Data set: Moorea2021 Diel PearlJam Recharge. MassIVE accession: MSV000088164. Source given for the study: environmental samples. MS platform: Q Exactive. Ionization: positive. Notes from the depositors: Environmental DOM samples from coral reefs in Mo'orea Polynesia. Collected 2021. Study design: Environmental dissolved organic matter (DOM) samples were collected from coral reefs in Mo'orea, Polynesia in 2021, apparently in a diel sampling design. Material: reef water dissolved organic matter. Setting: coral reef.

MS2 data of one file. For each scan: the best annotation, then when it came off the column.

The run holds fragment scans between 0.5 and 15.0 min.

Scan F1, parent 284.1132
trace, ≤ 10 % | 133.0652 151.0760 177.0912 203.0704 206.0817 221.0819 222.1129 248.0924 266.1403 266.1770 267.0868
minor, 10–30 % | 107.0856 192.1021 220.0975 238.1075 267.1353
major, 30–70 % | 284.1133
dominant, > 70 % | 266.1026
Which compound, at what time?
C13H18NO6+; most likely C13H17NO6 as [M+H]+. No structure assigned. Observed at 3.3 min.
Peak assignments: 107.0856 = C8H11+; 133.0652 = C9H9O+; 151.0760 = C9H11O2+; 192.1021 = C11H14NO2+ (loss of C2H4O4); 220.0975 = C12H14NO3+ (loss of CH2O2 + H2O); 221.0819 = C12H13O4+ (loss of CH5NO2); 222.1129 = C12H16NO3+ (loss of CH2O3); 238.1075 = C12H16NO4+ (loss of CH2O2); 248.0924 = C13H14NO4+ (loss of 2 H2O); 266.1026 = C13H16NO5+ (loss of H2O); 284.1133 = precursor

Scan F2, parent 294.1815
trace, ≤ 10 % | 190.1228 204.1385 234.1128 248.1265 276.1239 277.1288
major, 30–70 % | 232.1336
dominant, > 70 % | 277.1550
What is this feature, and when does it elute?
Ion formula C15H24N3O3+; adduct and structure open. Observed at 4.5 min.
Peak assignments: 190.1228 = C12H16NO+; 204.1385 = C13H18NO+ (loss of C2H6N2O2); 232.1336 = C14H18NO2+ (loss of CH6N2O); 277.1550 = C15H21N2O3+ (loss of NH3)

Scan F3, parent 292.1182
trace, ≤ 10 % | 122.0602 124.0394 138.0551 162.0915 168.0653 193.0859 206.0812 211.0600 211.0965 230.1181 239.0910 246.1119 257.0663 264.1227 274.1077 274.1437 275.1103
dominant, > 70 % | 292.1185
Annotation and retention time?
Ion formula C15H18NO5+; adduct and structure open. Observed at 2.4 min.
Peak assignments: 122.0602 = C7H8NO+; 124.0394 = C6H6NO2+; 138.0551 = C7H8NO2+; 162.0915 = C10H12NO+; 168.0653 = C8H10NO3+; 193.0859 = C11H13O3+ (loss of C4H5NO2); 206.0812 = C11H12NO3+ (loss of C4H6O2); 211.0600 = C10H11O5+ (loss of C5H7N); 211.0965 = C11H15O4+ (loss of C4H3NO); 230.1181 = C14H16NO2+ (loss of CH2O3); 239.0910 = C12H15O5+ (loss of C3H3N); 246.1119 = C14H16NO3+ (loss of CH2O2); 264.1227 = C14H18NO4+ (loss of CO); 274.1077 = C15H16NO4+ (loss of H2O); 292.1185 = precursor

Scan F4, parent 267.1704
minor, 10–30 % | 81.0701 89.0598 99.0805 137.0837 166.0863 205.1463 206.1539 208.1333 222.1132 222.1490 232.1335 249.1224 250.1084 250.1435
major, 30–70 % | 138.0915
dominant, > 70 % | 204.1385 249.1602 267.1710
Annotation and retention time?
Ion formula C14H23N2O3+; adduct and structure open. Observed at 3.8 min.
Peak assignments: 81.0701 = C6H9+; 99.0805 = C6H11O+; 137.0837 = C8H11NO+•; 138.0915 = C8H12NO+; 166.0863 = C9H12NO2+; 204.1385 = C13H18NO+ (loss of CH5NO2); 205.1463 = C13H19NO+•; 206.1539 = C13H20NO+ (loss of CH3NO2); 208.1333 = C12H18NO2+ (loss of C2H5NO); 222.1132 = C12H16NO3+ (loss of C2H7N); 222.1490 = C13H20NO2+ (loss of CH3NO); 232.1335 = C14H18NO2+ (loss of H2O + NH3); 249.1602 = C14H21N2O2+ (loss of H2O); 250.1435 = C14H20NO3+ (loss of NH3); 267.1710 = precursor

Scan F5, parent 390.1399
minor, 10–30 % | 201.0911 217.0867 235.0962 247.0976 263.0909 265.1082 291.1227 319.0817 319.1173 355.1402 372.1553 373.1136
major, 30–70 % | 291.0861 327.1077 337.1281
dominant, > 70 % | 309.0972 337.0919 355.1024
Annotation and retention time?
C16H24NO10+; most likely C16H20O10 as [M+NH4]+. No structure assigned. Observed at 2.7 min.
Peak assignments: 201.0911 = C13H13O2+; 217.0867 = C13H13O3+; 235.0962 = C13H15O4+; 247.0976 = C14H15O4+; 263.0909 = C14H15O5+; 265.1082 = C14H17O5+; 291.0861 = C15H15O6+ (loss of CH9NO4); 309.0972 = C15H17O7+ (loss of CH7NO3); 319.0817 = C16H15O7+ (loss of H9NO3); 327.1077 = C15H19O8+ (loss of CH5NO2); 337.0919 = C16H17O8+ (loss of 2 H2O + NH3); 355.1024 = C16H19O9+ (loss of H2O + NH3); 373.1136 = C16H21O10+ (loss of NH3)

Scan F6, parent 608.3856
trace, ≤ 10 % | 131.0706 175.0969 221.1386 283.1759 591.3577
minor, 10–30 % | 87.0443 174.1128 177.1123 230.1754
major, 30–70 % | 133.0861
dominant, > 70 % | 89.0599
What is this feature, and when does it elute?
Ion formula C26H58NO14+; adduct and structure open. Likely class: Organooxygen compounds. Observed at 4.6 min.
Peak assignments: 87.0443 = C4H7O2+; 89.0599 = C4H9O2+; 131.0706 = C6H11O3+; 133.0861 = C6H13O3+; 174.1128 = C8H16NO3+; 175.0969 = C8H15O4+; 177.1123 = C8H17O4+; 230.1754 = C12H24NO3+; 591.3577 = C26H55O14+ (loss of NH3)

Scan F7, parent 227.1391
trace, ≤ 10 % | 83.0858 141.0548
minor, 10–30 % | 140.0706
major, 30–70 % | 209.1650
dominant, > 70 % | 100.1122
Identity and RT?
Ion formula C11H19N2O3+; adduct and structure open. Observed at 3.9 min.
Peak assignments: 100.1122 = C6H14N+; 140.0706 = C7H10NO2+ (loss of C4H9NO)

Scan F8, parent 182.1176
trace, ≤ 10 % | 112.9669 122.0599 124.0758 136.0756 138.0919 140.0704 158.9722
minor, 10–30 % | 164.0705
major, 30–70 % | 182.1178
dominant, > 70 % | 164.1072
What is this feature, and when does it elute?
C10H16NO2+; most likely C10H15NO2 as [M+H]+. No structure assigned. Observed at 3.1 min.
Peak assignments: 122.0599 = C7H8NO+ (loss of C3H8O); 136.0756 = C8H10NO+ (loss of C2H6O); 164.1072 = C10H14NO+ (loss of H2O); 182.1178 = precursor

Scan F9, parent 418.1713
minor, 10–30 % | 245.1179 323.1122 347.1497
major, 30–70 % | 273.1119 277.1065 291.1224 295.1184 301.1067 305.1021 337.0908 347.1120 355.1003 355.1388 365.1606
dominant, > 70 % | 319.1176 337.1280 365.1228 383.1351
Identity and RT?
C18H28NO10+; most likely C18H24O10 as [M+NH4]+. No structure assigned. Observed at 3.8 min.
Peak assignments: 245.1179 = C15H17O3+; 273.1119 = C16H17O4+; 277.1065 = C15H17O5+; 291.1224 = C16H19O5+; 295.1184 = C15H19O6+; 301.1067 = C17H17O5+; 305.1021 = C16H17O6+; 319.1176 = C17H19O6+ (loss of CH9NO4); 323.1122 = C16H19O7+ (loss of C2H9NO3); 337.1280 = C17H21O7+ (loss of CH7NO3); 347.1120 = C18H19O7+ (loss of H9NO3); 355.1388 = C17H23O8+ (loss of CH5NO2); 365.1228 = C18H21O8+ (loss of 2 H2O + NH3); 383.1351 = C18H23O9+ (loss of H2O + NH3)

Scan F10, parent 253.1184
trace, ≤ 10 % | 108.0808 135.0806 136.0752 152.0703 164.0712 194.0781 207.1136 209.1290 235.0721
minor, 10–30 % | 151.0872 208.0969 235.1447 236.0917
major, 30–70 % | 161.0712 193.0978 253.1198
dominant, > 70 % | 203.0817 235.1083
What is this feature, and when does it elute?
C12H17N2O4+; most likely C12H16N2O4 as [M+H]+. No structure assigned. Observed at 2.5 min.
Peak assignments: 108.0808 = C7H10N+; 135.0806 = C9H11O+; 136.0752 = C8H10NO+; 151.0872 = C8H11N2O+; 152.0703 = C8H10NO2+; 161.0712 = C9H9N2O+ (loss of C3H8O3); 164.0712 = C9H10NO2+ (loss of C3H7NO2); 193.0978 = C10H13N2O2+ (loss of C2H4O2); 203.0817 = C11H11N2O2+ (loss of CH6O2); 207.1136 = C11H15N2O2+ (loss of CH2O2); 208.0969 = C11H14NO3+ (loss of CH3NO); 209.1290 = C11H17N2O2+ (loss of CO2); 235.1083 = C12H15N2O3+ (loss of H2O); 236.0917 = C12H14NO4+ (loss of NH3); 253.1198 = precursor

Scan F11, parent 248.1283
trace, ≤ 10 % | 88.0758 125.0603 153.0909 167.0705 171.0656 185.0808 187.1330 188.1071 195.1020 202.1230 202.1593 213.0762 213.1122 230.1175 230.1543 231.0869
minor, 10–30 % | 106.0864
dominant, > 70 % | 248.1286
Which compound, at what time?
Best ion formula, uncertain: C14H18NO3+. Observed at 3.5 min.
Peak assignments: 88.0758 = C4H10NO+; 106.0864 = C4H12NO2+; 125.0603 = C7H9O2+; 153.0909 = C9H13O2+ (loss of C5H5NO); 167.0705 = C9H11O3+ (loss of C5H7N); 188.1071 = C12H14NO+ (loss of C2H4O2); 195.1020 = C11H15O3+ (loss of C3H3N); 202.1230 = C13H16NO+ (loss of CH2O2); 230.1175 = C14H16NO2+ (loss of H2O); 248.1286 = precursor

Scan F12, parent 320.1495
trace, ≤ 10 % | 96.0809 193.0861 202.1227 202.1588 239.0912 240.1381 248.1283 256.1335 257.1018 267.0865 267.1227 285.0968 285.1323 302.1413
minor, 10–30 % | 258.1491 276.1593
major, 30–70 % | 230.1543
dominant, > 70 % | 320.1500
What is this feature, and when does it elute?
C17H22NO5+; most likely C17H21NO5 as [M+H]+. No structure assigned. Observed at 2.9 min.
Peak assignments: 202.1227 = C13H16NO+; 202.1588 = C14H20N+; 230.1543 = C15H20NO+ (loss of C2H2O4); 239.0912 = C12H15O5+ (loss of C5H7N); 240.1381 = C16H18NO+ (loss of CH4O4); 258.1491 = C16H20NO2+ (loss of CH2O3); 276.1593 = C16H22NO3+ (loss of CO2); 320.1500 = precursor

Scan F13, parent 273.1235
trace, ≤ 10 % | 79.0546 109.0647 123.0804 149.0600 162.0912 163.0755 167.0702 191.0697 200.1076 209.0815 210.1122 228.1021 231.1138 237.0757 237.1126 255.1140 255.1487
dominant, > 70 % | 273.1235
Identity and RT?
Ion formula C15H17N2O3+; adduct and structure open. Observed at 3.4 min.
Peak assignments: 79.0546 = C6H7+; 109.0647 = C7H9O+; 123.0804 = C8H11O+; 149.0600 = C9H9O2+; 162.0912 = C10H12NO+; 163.0755 = C10H11O2+; 167.0702 = C9H11O3+; 191.0697 = C11H11O3+ (loss of C4H6N2); 200.1076 = C13H14NO+ (loss of C2H3NO2); 228.1021 = C14H14NO2+ (loss of CH3NO); 231.1138 = C13H15N2O2+ (loss of C2H2O); 255.1140 = C15H15N2O2+ (loss of H2O); 273.1235 = precursor

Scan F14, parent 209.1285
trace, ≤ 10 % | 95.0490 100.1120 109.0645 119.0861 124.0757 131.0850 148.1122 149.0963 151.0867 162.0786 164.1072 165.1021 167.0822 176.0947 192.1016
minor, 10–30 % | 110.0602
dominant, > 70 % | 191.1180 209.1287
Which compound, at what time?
Ion formula C11H17N2O2+; adduct and structure open. Observed at 2.4 min.
Peak assignments: 110.0602 = C6H8NO+ (loss of C5H9NO); 124.0757 = C7H10NO+ (loss of C4H7NO); 148.1122 = C10H14N+ (loss of CH3NO2); 149.0963 = C10H13O+ (loss of CH4N2O); 151.0867 = C8H11N2O+ (loss of C3H6O); 165.1021 = C9H13N2O+ (loss of C2H4O); 191.1180 = C11H15N2O+ (loss of H2O); 209.1287 = precursor

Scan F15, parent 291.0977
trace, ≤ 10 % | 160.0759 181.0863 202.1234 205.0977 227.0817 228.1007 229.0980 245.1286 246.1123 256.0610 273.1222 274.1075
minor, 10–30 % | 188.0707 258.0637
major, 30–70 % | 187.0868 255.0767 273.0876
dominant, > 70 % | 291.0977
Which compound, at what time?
C14H15N2O5+; most likely C14H14N2O5 as [M+H]+. No structure assigned. Observed at 3.3 min.
Peak assignments: 160.0759 = C10H10NO+; 187.0868 = C11H11N2O+; 188.0707 = C11H10NO2+; 205.0977 = C11H13N2O2+ (loss of C3H2O3); 227.0817 = C13H11N2O2+ (loss of CH2O2 + H2O); 229.0980 = C13H13N2O2+ (loss of CH2O3); 255.0767 = C14H11N2O3+ (loss of 2 H2O); 256.0610 = C14H10NO4+ (loss of H2O + NH3); 258.0637 = C13H10N2O4+•; 273.0876 = C14H13N2O4+ (loss of H2O); 291.0977 = precursor

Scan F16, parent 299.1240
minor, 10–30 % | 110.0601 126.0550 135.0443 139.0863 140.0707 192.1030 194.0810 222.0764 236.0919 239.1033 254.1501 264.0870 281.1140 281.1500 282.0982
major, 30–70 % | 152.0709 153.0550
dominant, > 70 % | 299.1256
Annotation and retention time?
Ion formula C13H19N2O6+; adduct and structure open. Observed at 2.0 min.
Peak assignments: 110.0601 = C6H8NO+; 126.0550 = C6H8NO2+; 135.0443 = C8H7O2+; 139.0863 = C7H11N2O+; 140.0707 = C7H10NO2+; 152.0709 = C8H10NO2+; 153.0550 = C8H9O3+; 192.1030 = C11H14NO2+; 194.0810 = C10H12NO3+; 222.0764 = C11H12NO4+ (loss of C2H7NO2); 236.0919 = C12H14NO4+ (loss of CH5NO2); 239.1033 = C11H15N2O4+ (loss of C2H4O2); 264.0870 = C13H14NO5+ (loss of H2O + NH3); 281.1140 = C13H17N2O5+ (loss of H2O); 282.0982 = C13H16NO6+ (loss of NH3); 299.1256 = precursor

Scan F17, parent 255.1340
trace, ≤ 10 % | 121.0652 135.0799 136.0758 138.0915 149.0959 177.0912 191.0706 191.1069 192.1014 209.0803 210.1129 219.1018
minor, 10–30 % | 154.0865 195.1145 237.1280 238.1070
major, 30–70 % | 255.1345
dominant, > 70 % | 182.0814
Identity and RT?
Ion formula C12H19N2O4+; adduct and structure open. Observed at 3.1 min.
Peak assignments: 121.0652 = C8H9O+; 135.0799 = C9H11O+; 136.0758 = C8H10NO+; 138.0915 = C8H12NO+; 149.0959 = C10H13O+; 154.0865 = C8H12NO2+; 177.0912 = C11H13O2+ (loss of CH6N2O2); 182.0814 = C9H12NO3+ (loss of C3H7NO); 191.0706 = C11H11O3+ (loss of CH8N2O); 192.1014 = C11H14NO2+ (loss of CH5NO2); 209.0803 = C11H13O4+ (loss of CH6N2); 210.1129 = C11H16NO3+ (loss of CH3NO); 238.1070 = C12H16NO4+ (loss of NH3); 255.1345 = precursor

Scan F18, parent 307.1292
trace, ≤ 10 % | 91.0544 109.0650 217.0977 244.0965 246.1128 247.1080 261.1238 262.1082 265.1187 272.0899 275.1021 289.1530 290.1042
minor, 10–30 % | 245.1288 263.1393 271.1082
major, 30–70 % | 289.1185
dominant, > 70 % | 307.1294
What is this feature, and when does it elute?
Ion formula C15H19N2O5+; adduct and structure open. Observed at 2.6 min.
Peak assignments: 91.0544 = C7H7+; 109.0650 = C7H9O+; 217.0977 = C12H13N2O2+ (loss of C3H6O3); 244.0965 = C14H14NO3+ (loss of CH5NO2); 245.1288 = C14H17N2O2+ (loss of CH2O3); 246.1128 = C14H16NO3+ (loss of CH3NO2); 247.1080 = C13H15N2O3+ (loss of C2H4O2); 261.1238 = C14H17N2O3+ (loss of CH2O2); 262.1082 = C14H16NO4+ (loss of CH3NO); 263.1393 = C14H19N2O3+ (loss of CO2); 265.1187 = C13H17N2O4+ (loss of C2H2O); 271.1082 = C15H15N2O3+ (loss of 2 H2O); 275.1021 = C14H15N2O4+ (loss of CH4O); 289.1185 = C15H17N2O4+ (loss of H2O); 307.1294 = precursor

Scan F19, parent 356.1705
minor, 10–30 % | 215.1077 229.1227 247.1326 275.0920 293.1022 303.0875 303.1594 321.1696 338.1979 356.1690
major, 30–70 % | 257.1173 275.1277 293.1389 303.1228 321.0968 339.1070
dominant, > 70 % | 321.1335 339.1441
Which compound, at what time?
Ion formula C17H26NO7+; adduct and structure open. Observed at 4.5 min.
Peak assignments: 215.1077 = C14H15O2+; 229.1227 = C15H17O2+; 247.1326 = C15H19O3+; 257.1173 = C16H17O3+ (loss of CH9NO4); 275.0920 = C15H15O5+ (loss of C2H11NO2); 275.1277 = C16H19O4+ (loss of CH7NO3); 293.1022 = C15H17O6+ (loss of C2H9NO); 293.1389 = C16H21O5+ (loss of CH5NO2); 303.1228 = C17H19O5+ (loss of 2 H2O + NH3); 321.1335 = C17H21O6+ (loss of H2O + NH3); 339.1441 = C17H23O7+ (loss of NH3); 356.1690 = precursor

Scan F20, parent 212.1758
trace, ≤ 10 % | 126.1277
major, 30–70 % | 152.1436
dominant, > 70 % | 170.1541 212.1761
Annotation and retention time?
C11H22N3O+; most likely C11H21N3O as [M+H]+. No structure assigned. Observed at 5.4 min.
Peak assignments: 152.1436 = C10H18N+ (loss of CH4N2O); 170.1541 = C10H20NO+ (loss of CH2N2); 212.1761 = precursor

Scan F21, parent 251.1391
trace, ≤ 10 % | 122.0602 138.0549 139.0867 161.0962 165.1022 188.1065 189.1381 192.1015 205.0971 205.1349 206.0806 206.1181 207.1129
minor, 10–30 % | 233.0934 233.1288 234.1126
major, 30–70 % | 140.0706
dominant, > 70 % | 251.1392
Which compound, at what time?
C13H19N2O3+; most likely C13H18N2O3 as [M+H]+. No structure assigned. Observed at 2.8 min.
Peak assignments: 122.0602 = C7H8NO+; 138.0549 = C7H8NO2+; 139.0867 = C7H11N2O+; 140.0706 = C7H10NO2+; 161.0962 = C11H13O+ (loss of C2H6N2O2); 165.1022 = C9H13N2O+ (loss of C4H6O2); 188.1065 = C12H14NO+ (loss of CH5NO2); 189.1381 = C12H17N2+ (loss of CH2O3); 192.1015 = C11H14NO2+ (loss of C2H5NO); 205.0971 = C11H13N2O2+ (loss of C2H6O); 206.0806 = C11H12NO3+ (loss of C2H7N); 206.1181 = C12H16NO2+ (loss of CH3NO); 207.1129 = C11H15N2O2+ (loss of C2H4O); 233.1288 = C13H17N2O2+ (loss of H2O); 234.1126 = C13H16NO3+ (loss of NH3); 251.1392 = precursor
Candidates for C13H18N2O3 [M+H]+, with the chance of each: Cladosin C (major tautomer), CC(C)=C1NC(=O)C(C(=N)C=CCC(C)O)=C1O 13%; other 87%

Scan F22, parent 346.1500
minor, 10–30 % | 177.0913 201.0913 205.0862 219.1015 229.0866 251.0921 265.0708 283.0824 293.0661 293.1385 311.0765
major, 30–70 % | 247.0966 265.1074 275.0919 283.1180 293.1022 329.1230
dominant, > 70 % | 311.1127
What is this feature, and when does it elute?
C15H24NO8+; most likely C15H20O8 as [M+NH4]+. No structure assigned. Observed at 3.2 min.
Peak assignments: 177.0913 = C11H13O2+; 201.0913 = C13H13O2+; 205.0862 = C12H13O3+; 219.1015 = C13H15O3+; 229.0866 = C14H13O3+; 247.0966 = C14H15O4+ (loss of CH9NO4); 251.0921 = C13H15O5+ (loss of C2H9NO3); 265.0708 = C13H13O6+ (loss of C2H11NO2); 265.1074 = C14H17O5+ (loss of CH7NO3); 275.0919 = C15H15O5+ (loss of H9NO3); 283.0824 = C13H15O7+ (loss of C2H9NO); 283.1180 = C14H19O6+ (loss of CH5NO2); 293.1022 = C15H17O6+ (loss of 2 H2O + NH3); 311.1127 = C15H19O7+ (loss of H2O + NH3); 329.1230 = C15H21O8+ (loss of NH3)

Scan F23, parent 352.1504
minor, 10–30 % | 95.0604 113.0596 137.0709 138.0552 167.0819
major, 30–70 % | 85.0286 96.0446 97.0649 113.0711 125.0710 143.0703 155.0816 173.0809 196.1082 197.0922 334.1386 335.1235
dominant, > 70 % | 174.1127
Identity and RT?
Ion formula C16H22N3O6+; adduct and structure open. Observed at 2.4 min.
Peak assignments: 85.0286 = C4H5O2+; 95.0604 = C5H7N2+; 96.0446 = C5H6NO+; 97.0649 = C6H9O+; 113.0596 = C6H9O2+; 113.0711 = C5H9N2O+; 125.0710 = C6H9N2O+; 137.0709 = C7H9N2O+; 138.0552 = C7H8NO2+; 143.0703 = C7H11O3+; 155.0816 = C7H11N2O2+; 167.0819 = C8H11N2O2+; 173.0809 = C8H13O4+; 174.1127 = C8H16NO3+; 196.1082 = C9H14N3O2+; 197.0922 = C9H13N2O3+; 335.1235 = C16H19N2O6+ (loss of NH3)

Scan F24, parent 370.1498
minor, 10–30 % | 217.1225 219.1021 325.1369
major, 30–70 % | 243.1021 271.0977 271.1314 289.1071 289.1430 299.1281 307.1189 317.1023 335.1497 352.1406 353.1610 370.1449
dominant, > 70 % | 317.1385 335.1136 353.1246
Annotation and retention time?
Ion formula C17H24NO8+; adduct and structure open. Observed at 3.6 min.
Peak assignments: 217.1225 = C14H17O2+; 219.1021 = C13H15O3+; 243.1021 = C15H15O3+; 271.0977 = C16H15O4+ (loss of CH9NO4); 289.1071 = C16H17O5+ (loss of CH7NO3); 307.1189 = C16H19O6+ (loss of CH5NO2); 317.1023 = C17H17O6+ (loss of 2 H2O + NH3); 335.1136 = C17H19O7+ (loss of H2O + NH3); 352.1406 = C17H22NO7+ (loss of H2O); 353.1246 = C17H21O8+ (loss of NH3)

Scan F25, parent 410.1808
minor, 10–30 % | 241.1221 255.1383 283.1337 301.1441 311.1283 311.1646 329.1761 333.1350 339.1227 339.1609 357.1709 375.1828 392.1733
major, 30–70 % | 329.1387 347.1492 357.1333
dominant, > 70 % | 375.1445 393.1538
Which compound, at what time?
C20H28NO8+; most likely C20H24O8 as [M+NH4]+. No structure assigned. Observed at 5.1 min.
Peak assignments: 241.1221 = C16H17O2+; 255.1383 = C17H19O2+; 283.1337 = C18H19O3+; 301.1441 = C18H21O4+; 311.1283 = C19H19O4+ (loss of CH9NO4); 329.1387 = C19H21O5+ (loss of CH7NO3); 339.1227 = C20H19O5+ (loss of H9NO3); 347.1492 = C19H23O6+ (loss of CH5NO2); 357.1333 = C20H21O6+ (loss of 2 H2O + NH3); 375.1445 = C20H23O7+ (loss of H2O + NH3); 393.1538 = C20H25O8+ (loss of NH3)

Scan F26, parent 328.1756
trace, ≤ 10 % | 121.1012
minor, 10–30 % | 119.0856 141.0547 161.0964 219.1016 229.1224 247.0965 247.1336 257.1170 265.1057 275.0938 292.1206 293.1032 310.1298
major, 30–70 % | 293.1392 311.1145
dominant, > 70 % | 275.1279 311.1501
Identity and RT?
C16H26NO6+; most likely C16H22O6 as [M+NH4]+. No structure assigned. Observed at 3.5 min.
Peak assignments: 119.0856 = C9H11+; 121.1012 = C9H13+; 141.0547 = C7H9O3+; 161.0964 = C11H13O+; 219.1016 = C13H15O3+; 229.1224 = C15H17O2+ (loss of CH9NO4); 247.0965 = C14H15O4+ (loss of C2H11NO2); 247.1336 = C15H19O3+ (loss of CH7NO3); 257.1170 = C16H17O3+ (loss of H9NO3); 275.1279 = C16H19O4+ (loss of 2 H2O + NH3); 293.1392 = C16H21O5+ (loss of H2O + NH3); 311.1501 = C16H23O6+ (loss of NH3)

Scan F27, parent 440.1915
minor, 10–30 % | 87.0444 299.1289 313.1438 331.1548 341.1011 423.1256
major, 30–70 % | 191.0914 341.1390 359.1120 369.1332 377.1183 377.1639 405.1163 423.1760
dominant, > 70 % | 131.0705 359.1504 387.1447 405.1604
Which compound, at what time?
C21H30NO9+; most likely C21H26O9 as [M+NH4]+. No structure assigned. Observed at 4.6 min.
Peak assignments: 87.0444 = C4H7O2+; 131.0705 = C6H11O3+; 191.0914 = C8H15O5+; 299.1289 = C18H19O4+; 313.1438 = C19H21O4+; 331.1548 = C19H23O5+; 341.1390 = C20H21O5+ (loss of CH9NO4); 359.1120 = C19H19O7+ (loss of C2H11NO2); 359.1504 = C20H23O6+ (loss of CH7NO3); 369.1332 = C21H21O6+ (loss of H9NO3); 387.1447 = C21H23O7+ (loss of 2 H2O + NH3)

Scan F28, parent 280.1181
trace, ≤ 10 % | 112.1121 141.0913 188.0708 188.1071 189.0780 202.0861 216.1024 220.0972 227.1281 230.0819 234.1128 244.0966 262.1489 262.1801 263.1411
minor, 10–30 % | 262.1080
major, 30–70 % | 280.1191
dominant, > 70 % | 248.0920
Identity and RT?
Ion formula C14H18NO5+; adduct and structure open. Observed at 3.0 min.
Peak assignments: 112.1121 = C7H14N+; 188.0708 = C11H10NO2+ (loss of C3H8O3); 202.0861 = C12H12NO2+ (loss of C2H6O3); 216.1024 = C13H14NO2+ (loss of CH2O2 + H2O); 230.0819 = C13H12NO3+ (loss of CH6O2); 234.1128 = C13H16NO3+ (loss of CH2O2); 244.0966 = C14H14NO3+ (loss of 2 H2O); 248.0920 = C13H14NO4+ (loss of CH4O); 262.1080 = C14H16NO4+ (loss of H2O); 280.1191 = precursor
